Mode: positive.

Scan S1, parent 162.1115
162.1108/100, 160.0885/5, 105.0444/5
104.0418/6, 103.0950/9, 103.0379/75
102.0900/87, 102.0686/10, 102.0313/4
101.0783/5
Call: Ion formula C7H16NO3+; adduct and structure open. Likely class: Organonitrogen compounds. Confidence 1.00. Eluted at 16 s.
Peak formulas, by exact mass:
- 162.1108 = C7H16NO3+ (precursor)
- 103.0379 = C4H7O3+
- 102.0900 = C5H12NO+

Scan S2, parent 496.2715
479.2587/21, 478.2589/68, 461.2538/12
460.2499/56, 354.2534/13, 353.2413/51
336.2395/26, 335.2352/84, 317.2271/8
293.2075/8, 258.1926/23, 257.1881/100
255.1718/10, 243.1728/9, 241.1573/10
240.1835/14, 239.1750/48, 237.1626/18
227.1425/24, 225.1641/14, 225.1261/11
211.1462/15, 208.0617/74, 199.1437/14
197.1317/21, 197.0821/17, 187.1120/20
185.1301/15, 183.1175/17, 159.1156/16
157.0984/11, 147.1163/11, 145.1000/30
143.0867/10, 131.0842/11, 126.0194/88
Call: Ion formula C26H42NO6S+; adduct and structure open. Likely class: Steroids and steroid derivatives. Confidence 0.99. Eluted at 179 s.
Peak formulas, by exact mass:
- 478.2589 = C26H40NO5S+
- 460.2499 = C26H38NO4S+
- 335.2352 = C24H31O+
- 257.1881 = C18H25O+
- 255.1718 = C18H23O+
- 243.1728 = C17H23O+
- 241.1573 = C17H21O+
- 237.1626 = C18H21+
- 227.1425 = C16H19O+
- 225.1641 = C17H21+
- 225.1261 = C16H17O+
- 211.1462 = C16H19+
- 208.0617 = C7H14NO4S+
- 197.1317 = C15H17+
- 197.0821 = C7H17O4S+
- 187.1120 = C13H15O+
- 183.1175 = C14H15+
- 159.1156 = C12H15+
- 147.1163 = C11H15+
- 145.1000 = C11H13+
- 131.0842 = C10H11+
- 126.0194 = C5H4NO3+

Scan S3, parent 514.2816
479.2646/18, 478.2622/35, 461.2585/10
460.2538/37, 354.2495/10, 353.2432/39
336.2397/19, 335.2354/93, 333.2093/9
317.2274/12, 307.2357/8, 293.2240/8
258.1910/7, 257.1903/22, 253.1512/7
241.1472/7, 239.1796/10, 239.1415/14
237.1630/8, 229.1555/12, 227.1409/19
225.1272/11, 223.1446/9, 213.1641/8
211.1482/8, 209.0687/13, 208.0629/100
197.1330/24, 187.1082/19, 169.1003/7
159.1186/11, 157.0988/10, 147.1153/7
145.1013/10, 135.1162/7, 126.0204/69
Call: Ion C26H44NO7S+, likely [M+H]+ of C26H43NO7S; structure open. Likely class: Steroids and steroid derivatives. Confidence 0.88. Eluted at 180 s.
Peak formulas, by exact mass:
- 478.2622 = C26H40NO5S+
- 460.2538 = C26H38NO4S+
- 353.2432 = C24H33O2+
- 335.2354 = C24H31O+
- 333.2093 = C17H33O4S+
- 239.1796 = C18H23+
- 239.1415 = C17H19O+
- 237.1630 = C18H21+
- 227.1409 = C16H19O+
- 225.1272 = C16H17O+
- 213.1641 = C16H21+
- 211.1482 = C16H19+
- 208.0629 = C7H14NO4S+
- 197.1330 = C15H17+
- 169.1003 = C13H13+
- 159.1186 = C9H19S+
- 147.1153 = C11H15+
- 145.1013 = C11H13+
- 135.1162 = C10H15+
- 126.0204 = C2H8NO3S+
Ranked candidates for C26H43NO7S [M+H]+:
- 7-oxo-taurodeoxycholate, CC(CCC(=O)NCCS(=O)(=O)O)C1CCC2C3C(=O)CC4CC(O)CCC4(C)C3CC(O)C12C 49%
- CC(CCC(=O)NCCS(=O)(=O)O)C1CCC23C4C(CC(O)C12C)C1(C)CCC(O)CC1CC43O 3%
- not listed 48%

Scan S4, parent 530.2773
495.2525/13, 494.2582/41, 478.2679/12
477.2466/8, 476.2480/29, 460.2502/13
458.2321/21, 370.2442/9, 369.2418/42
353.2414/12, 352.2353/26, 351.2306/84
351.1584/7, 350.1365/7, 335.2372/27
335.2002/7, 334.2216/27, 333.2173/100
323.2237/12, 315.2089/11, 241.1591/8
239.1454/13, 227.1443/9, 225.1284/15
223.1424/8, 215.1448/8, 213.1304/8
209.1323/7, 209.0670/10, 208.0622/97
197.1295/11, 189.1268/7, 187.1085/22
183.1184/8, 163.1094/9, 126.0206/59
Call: Ion C26H44NO8S+, likely [M+H]+ of C26H43NO8S; structure open. Likely class: Steroids and steroid derivatives. Confidence 0.94. Eluted at 181 s.
Peak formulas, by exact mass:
- 494.2582 = C26H40NO6S+
- 477.2466 = C23H41O8S+
- 476.2480 = C26H38NO5S+
- 458.2321 = C26H36NO4S+
- 351.2306 = C24H31O2+
- 351.1584 = C19H27O4S+
- 333.2173 = C24H29O+
- 323.2237 = C16H35O4S+
- 315.2089 = C24H27+
- 239.1454 = C14H23OS+
- 227.1443 = C13H23OS+
- 215.1448 = C12H23OS+
- 213.1304 = C12H21OS+
- 209.1323 = C16H17+
- 208.0622 = C7H14NO4S+
- 189.1268 = C13H17O+
- 183.1184 = C11H19S+
- 126.0206 = C2H8NO3S+
Ranked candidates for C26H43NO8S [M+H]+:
- CC(C=CC(=O)NCCS(=O)(=O)O)C1CCC2C3C(O)C(O)C4CC(O)CCC4(C)C3CC(O)C12C 10%
- not listed 90%

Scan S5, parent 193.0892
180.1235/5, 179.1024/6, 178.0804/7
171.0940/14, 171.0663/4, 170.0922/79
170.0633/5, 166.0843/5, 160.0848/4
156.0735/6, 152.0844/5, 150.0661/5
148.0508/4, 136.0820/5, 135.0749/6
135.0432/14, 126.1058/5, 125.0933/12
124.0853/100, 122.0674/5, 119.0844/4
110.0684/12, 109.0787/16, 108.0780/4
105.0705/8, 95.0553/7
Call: Unassigned. Eluted at 194 s.

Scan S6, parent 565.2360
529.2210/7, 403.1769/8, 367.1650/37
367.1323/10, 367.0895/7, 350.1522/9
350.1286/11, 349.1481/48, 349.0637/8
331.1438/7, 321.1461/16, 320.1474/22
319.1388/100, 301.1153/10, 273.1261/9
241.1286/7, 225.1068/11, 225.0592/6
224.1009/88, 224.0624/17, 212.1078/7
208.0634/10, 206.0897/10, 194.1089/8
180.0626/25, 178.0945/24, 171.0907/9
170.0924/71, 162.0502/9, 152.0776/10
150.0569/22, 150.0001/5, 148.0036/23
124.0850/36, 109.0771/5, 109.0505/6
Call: Unknown. Eluted at 195 s.

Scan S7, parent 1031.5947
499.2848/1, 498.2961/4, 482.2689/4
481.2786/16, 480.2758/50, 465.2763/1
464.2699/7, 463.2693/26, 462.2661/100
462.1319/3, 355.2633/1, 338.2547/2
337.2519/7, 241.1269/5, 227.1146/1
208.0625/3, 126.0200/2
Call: Ion formula C52H91N2O14S2+; adduct and structure open. Likely class: Steroids and steroid derivatives. Confidence 1.00. Eluted at 208 s.
Ranked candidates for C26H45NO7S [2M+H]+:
- Taurocholic acid, CC(CCC(=O)NCCS(=O)(=O)O)C1CCC2C3C(O)CC4CC(O)CCC4(C)C3CC(O)C12C 30%
- CC1CC(O)CC2CC(O)C3C(CC(O)C4(C)C(C(C)CCC(=O)NCCS(=O)(=O)O)CCC34)C12 3%
- not listed 67%

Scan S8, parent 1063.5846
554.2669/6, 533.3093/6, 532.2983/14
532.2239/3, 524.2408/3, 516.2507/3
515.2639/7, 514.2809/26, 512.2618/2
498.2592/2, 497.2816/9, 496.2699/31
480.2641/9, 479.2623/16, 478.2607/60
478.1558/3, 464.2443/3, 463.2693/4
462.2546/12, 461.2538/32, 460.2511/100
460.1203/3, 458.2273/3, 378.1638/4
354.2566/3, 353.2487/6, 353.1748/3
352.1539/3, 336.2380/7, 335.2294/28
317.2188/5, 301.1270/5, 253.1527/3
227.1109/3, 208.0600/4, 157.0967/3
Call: Ion C52H91N2O16S2+, likely [2M+H]+ of C26H45NO8S; structure open. Likely class: Steroids and steroid derivatives. Another ion of the same compound would help confirm this. Confidence 0.90. Eluted at 212 s.
Peak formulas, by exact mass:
- 208.0600 = C10H10NO4+

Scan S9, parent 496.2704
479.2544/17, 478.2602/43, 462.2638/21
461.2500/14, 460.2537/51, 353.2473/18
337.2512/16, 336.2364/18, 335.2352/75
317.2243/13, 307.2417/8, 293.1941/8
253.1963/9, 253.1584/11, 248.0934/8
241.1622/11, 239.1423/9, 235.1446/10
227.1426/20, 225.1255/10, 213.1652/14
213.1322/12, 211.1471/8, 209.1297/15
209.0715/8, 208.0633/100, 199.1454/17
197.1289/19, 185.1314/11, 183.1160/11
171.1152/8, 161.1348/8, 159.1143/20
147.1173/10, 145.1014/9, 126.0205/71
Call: Ion formula C26H42NO6S+; adduct and structure open. Likely class: Steroids and steroid derivatives. Confidence 1.00. May be an in-source fragment of S8. Eluted at 214 s.
Peak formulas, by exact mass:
- 478.2602 = C26H40NO5S+
- 460.2537 = C26H38NO4S+
- 337.2512 = C24H33O+
- 335.2352 = C24H31O+
- 317.2243 = C24H29+
- 253.1584 = C18H21O+
- 248.0934 = C10H18NO4S+
- 241.1622 = C14H25OS+
- 239.1423 = C17H19O+
- 227.1426 = C16H19O+
- 225.1255 = C16H17O+
- 213.1652 = C13H25S+
- 211.1471 = C16H19+
- 208.0633 = C7H14NO4S+
- 185.1314 = C14H17+
- 183.1160 = C14H15+
- 171.1152 = C13H15+
- 161.1348 = C9H21S+
- 147.1173 = C11H15+
- 145.1014 = C11H13+
- 126.0205 = C2H8NO3S+

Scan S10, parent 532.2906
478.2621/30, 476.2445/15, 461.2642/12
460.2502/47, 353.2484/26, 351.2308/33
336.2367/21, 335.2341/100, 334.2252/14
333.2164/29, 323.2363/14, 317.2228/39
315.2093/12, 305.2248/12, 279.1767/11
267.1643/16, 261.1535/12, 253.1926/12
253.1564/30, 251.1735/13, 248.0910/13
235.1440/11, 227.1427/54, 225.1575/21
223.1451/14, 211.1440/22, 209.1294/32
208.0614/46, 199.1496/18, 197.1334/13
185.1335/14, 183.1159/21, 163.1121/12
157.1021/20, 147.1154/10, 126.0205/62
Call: Ion C26H46NO8S+, likely [M+H]+ of C26H45NO8S; structure open. Likely class: Steroids and steroid derivatives. Confidence 0.93. Eluted at 217 s.
Peak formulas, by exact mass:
- 478.2621 = C26H40NO5S+
- 460.2502 = C26H38NO4S+
- 351.2308 = C24H31O2+
- 335.2341 = C24H31O+
- 323.2363 = C23H31O+
- 317.2228 = C24H29+
- 305.2248 = C23H29+
- 279.1767 = C17H27OS+
- 253.1926 = C19H25+
- 253.1564 = C18H21O+
- 248.0910 = C13H14NO4+
- 227.1427 = C16H19O+
- 199.1496 = C12H23S+
- 197.1334 = C15H17+
- 183.1159 = C14H15+
- 163.1121 = C11H15O+
- 147.1154 = C11H15+
- 126.0205 = C2H8NO3S+
Ranked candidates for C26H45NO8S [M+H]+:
- CC(CCC(=O)NCCS(=O)(=O)O)C1CCC2(O)C3C(O)CC4CC(O)CC(O)C4(C)C3CCC12C 4%
- CC(CCC(=O)NCCS(=O)(=O)O)C1CCC2C3C(O)C(O)C4CC(O)CCC4(C)C3CC(O)C12C (in silico) 3%
- CC(CCC(=O)NCCS(=O)(=O)O)C1CCC2C3C(O)CC4CC(O)CC(O)C4(C)C3CC(O)C12C (in silico) 3%
- not listed 90%

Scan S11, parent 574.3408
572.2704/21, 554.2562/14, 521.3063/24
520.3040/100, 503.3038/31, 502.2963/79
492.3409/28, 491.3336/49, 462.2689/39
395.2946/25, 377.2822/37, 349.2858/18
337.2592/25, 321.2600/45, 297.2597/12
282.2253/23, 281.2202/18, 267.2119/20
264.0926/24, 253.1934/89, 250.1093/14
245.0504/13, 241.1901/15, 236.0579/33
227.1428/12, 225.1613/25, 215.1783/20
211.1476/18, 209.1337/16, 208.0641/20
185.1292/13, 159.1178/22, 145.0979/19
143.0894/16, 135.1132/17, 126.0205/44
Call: Level 3: C29H51NO8S | [M+H]+ | CC(CCC(O)C(C)C(=O)NCCS(=O)(=O)O)C1CCC2C3C(O)CC4CC(O)CCC4(C)C3CC(O)C12C or isomer. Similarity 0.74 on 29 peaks. Eluted at 264 s.
Peak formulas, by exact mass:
- 503.3038 = C26H47O7S+
- 502.2963 = C29H44NO4S+
- 377.2822 = C27H37O+
- 349.2858 = C26H37+
- 297.2597 = C19H37S+
- 282.2253 = C17H32NS+
- 253.1934 = C19H25+
- 250.1093 = C10H20NO4S+
- 236.0579 = C8H14NO5S+
- 225.1613 = C17H21+
- 215.1783 = C16H23+
- 211.1476 = C16H19+
- 126.0205 = C2H8NO3S+

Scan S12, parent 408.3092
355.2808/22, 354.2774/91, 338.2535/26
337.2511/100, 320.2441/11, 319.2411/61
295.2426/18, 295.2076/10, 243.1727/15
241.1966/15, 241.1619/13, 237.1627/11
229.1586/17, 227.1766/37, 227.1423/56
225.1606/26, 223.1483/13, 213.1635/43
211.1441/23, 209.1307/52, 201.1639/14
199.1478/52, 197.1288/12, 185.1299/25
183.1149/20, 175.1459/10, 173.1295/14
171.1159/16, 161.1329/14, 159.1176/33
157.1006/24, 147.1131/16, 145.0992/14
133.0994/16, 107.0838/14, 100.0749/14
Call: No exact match. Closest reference: glycocholic acid, CC(CCC(=O)NCC(=O)O)C1CCC2C3C(O)CC4CC(O)CCC4(C)C3CC(O)C12C ([M+H]+ 466.3163), shifted by -58.0055 (-C2H2O2). 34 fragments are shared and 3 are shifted. So [M+H]+ of C24H41NO4. Treat the relationship as a lead only. Eluted at 275 s.
Peak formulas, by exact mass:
- 354.2774 = C24H36NO+
- 337.2511 = C24H33O+
- 319.2411 = C24H31+
- 295.2426 = C22H31+
- 223.1483 = C17H19+
- 213.1635 = C16H21+
- 209.1307 = C16H17+
- 201.1639 = C15H21+
- 199.1478 = C15H19+
- 183.1149 = C14H15+
- 171.1159 = C13H15+
- 161.1329 = C12H17+
- 159.1176 = C12H15+
- 157.1006 = C12H13+
- 133.0994 = C10H13+
- 107.0838 = C8H11+
- 100.0749 = C5H10NO+

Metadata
Source given for the study: animalia
Acquired on: maXis
Preparation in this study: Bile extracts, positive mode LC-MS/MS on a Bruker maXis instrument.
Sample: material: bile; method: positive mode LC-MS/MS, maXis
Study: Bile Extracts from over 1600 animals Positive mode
Tags: Bile Acids, Animals, Bile Salts
